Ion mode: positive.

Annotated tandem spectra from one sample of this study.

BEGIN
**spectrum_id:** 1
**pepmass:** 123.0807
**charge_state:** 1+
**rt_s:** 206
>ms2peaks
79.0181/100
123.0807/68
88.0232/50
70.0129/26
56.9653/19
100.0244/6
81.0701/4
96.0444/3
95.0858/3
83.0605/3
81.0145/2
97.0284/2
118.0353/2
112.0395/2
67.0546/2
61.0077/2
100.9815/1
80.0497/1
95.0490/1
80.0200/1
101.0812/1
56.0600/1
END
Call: Ion C8H11O+, likely [M+H]+ of C8H10O; structure open. (p = 0.99).
Peaks:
123.0807 = C8H11O+ (precursor)
79.0181 = C5H3O+

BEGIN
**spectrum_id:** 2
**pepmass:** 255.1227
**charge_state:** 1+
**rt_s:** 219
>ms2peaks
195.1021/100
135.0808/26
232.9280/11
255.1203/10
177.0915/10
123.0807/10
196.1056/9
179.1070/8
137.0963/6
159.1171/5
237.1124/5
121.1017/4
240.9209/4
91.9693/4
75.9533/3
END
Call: Ion C13H19O5+, likely [M+H]+ of C13H18O5; structure open. (p = 0.83).
Peaks:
255.1203 = C13H19O5+ (precursor)
237.1124 = C13H17O4+
195.1021 = C11H15O3+
179.1070 = C11H15O2+
177.0915 = C11H13O2+
159.1171 = C12H15+
137.0963 = C9H13O+
135.0808 = C9H11O+
123.0807 = C8H11O+
121.1017 = C9H13+
Chance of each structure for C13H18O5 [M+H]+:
CC12OOC(O1)C1OC2(C)C2CCCCC1C2=O: 0.06
CC12CCC3CCCC4CC(=O)OC(O1)C34OO2: 0.06
3,4-dimethyl-5-carboxyethyl-2-furanbutanoic acid, Cc1c(CCCC(=O)O)oc(CCC(=O)O)c1C: 0.06
CC1CCC2CC(=O)OC3OC4CCC1C23OO4: 0.04
other: 0.78

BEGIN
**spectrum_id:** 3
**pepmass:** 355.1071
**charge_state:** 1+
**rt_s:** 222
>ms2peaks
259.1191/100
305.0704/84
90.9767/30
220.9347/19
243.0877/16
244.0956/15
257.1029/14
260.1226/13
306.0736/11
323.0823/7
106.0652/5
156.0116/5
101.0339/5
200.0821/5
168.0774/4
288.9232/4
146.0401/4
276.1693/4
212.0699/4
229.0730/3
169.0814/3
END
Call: Ion C14H19N4O5S+, likely [M+H]+ of C14H18N4O5S; structure open. (p = 0.94).
Peaks:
323.0823 = C13H15N4O4S+
305.0704 = C13H13N4O3S+
259.1191 = C13H15N4O2+
257.1029 = C13H13N4O2+
244.0956 = C12H12N4O2+•
243.0877 = C12H11N4O2+
200.0821 = C11H10N3O+
168.0774 = C7H10N3O2+
156.0116 = C6H6NO2S+
106.0652 = C7H8N+
101.0339 = C3H5N2O2+

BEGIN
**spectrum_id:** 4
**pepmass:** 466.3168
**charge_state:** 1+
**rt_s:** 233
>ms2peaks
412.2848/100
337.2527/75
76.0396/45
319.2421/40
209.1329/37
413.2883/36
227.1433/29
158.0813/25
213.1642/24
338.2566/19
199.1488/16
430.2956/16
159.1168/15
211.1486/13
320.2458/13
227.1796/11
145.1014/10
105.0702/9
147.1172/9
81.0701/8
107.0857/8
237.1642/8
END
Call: [M+H]+ of glycocholic acid (C26H43NO6); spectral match. CC(CCC(=O)NCC(=O)O)C1CCC2C3C(O)CC4CC(O)CCC4(C)C3CC(O)C12C Stereochemistry is not determined.
Peaks:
430.2956 = C26H40NO4+
412.2848 = C26H38NO3+
337.2527 = C24H33O+
319.2421 = C24H31+
237.1642 = C18H21+
227.1796 = C17H23+
227.1433 = C16H19O+
213.1642 = C16H21+
211.1486 = C16H19+
209.1329 = C16H17+
199.1488 = C15H19+
159.1168 = C12H15+
158.0813 = C7H12NO3+ (*C(C)CCC(=O)NCC(=O)O)
147.1172 = C11H15+
145.1014 = C11H13+
107.0857 = C8H11+
105.0702 = C8H9+
81.0701 = C6H9+
76.0396 = C2H6NO2+

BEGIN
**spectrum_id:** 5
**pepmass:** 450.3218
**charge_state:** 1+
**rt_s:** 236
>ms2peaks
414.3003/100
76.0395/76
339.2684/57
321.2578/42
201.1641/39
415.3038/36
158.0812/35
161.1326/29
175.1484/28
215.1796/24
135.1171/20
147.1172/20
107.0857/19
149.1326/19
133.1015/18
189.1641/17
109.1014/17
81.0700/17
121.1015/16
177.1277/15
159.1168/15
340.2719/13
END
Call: [M+H]+, C26H43NO5, CC(CCC(=O)NCC(=O)O)C1CCC2C3C(O)CC4CC(O)CCC4(C)C3CCC12C, Glycoursodeoxycholic acid [level 2] Isomers are not excluded.
Peaks:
414.3003 = C26H40NO3+
339.2684 = C24H35O+
321.2578 = C24H33+
215.1796 = C16H23+
201.1641 = C15H21+
189.1641 = C14H21+
177.1277 = C12H17O+
175.1484 = C13H19+
161.1326 = C12H17+
159.1168 = C12H15+
158.0812 = C7H12NO3+ (*C(C)CCC(=O)NCC(=O)O)
149.1326 = C11H17+
147.1172 = C11H15+
135.1171 = C10H15+
133.1015 = C10H13+
121.1015 = C9H13+
109.1014 = C8H13+
107.0857 = C8H11+
81.0700 = C6H9+
76.0395 = C2H6NO2+

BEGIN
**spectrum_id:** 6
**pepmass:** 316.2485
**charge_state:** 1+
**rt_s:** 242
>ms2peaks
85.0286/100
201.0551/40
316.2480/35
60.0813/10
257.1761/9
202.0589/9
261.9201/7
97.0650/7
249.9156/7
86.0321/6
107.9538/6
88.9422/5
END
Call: [M+H]+ of CAR 10:0, C17H33NO4 (rule-based lipid annotation).
Peaks:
316.2480 = C17H34NO4+ (precursor)
257.1761 = C14H25O4+
97.0650 = C6H9O+
85.0286 = C4H5O2+
60.0813 = C3H10N+

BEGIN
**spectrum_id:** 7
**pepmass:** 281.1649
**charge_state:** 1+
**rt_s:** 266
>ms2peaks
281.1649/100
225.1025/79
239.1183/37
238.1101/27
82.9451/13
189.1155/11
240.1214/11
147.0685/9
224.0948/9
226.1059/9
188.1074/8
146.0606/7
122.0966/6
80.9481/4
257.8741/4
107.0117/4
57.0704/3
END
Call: Best ion formula, uncertain: C18H21N2O+. (p = 0.73).
Peaks:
281.1649 = C18H21N2O+ (precursor)
239.1183 = C15H15N2O+
238.1101 = C15H14N2O+•
225.1025 = C14H13N2O+
224.0948 = C14H12N2O+•
189.1155 = C12H15NO+•
188.1074 = C12H14NO+
147.0685 = C9H9NO+•
146.0606 = C9H8NO+
122.0966 = C8H12N+
57.0704 = C4H9+

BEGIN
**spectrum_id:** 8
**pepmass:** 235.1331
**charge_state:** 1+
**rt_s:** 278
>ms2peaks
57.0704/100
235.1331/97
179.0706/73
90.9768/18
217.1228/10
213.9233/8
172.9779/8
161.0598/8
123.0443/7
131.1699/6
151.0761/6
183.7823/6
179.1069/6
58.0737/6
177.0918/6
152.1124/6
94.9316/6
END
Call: The ion is C14H19O3+. (p = 1.00).
Peaks:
235.1331 = C14H19O3+ (precursor)
217.1228 = C14H17O2+
179.1069 = C11H15O2+
179.0706 = C10H11O3+
177.0918 = C11H13O2+
161.0598 = C10H9O2+
151.0761 = C9H11O2+
123.0443 = C7H7O2+
57.0704 = C4H9+
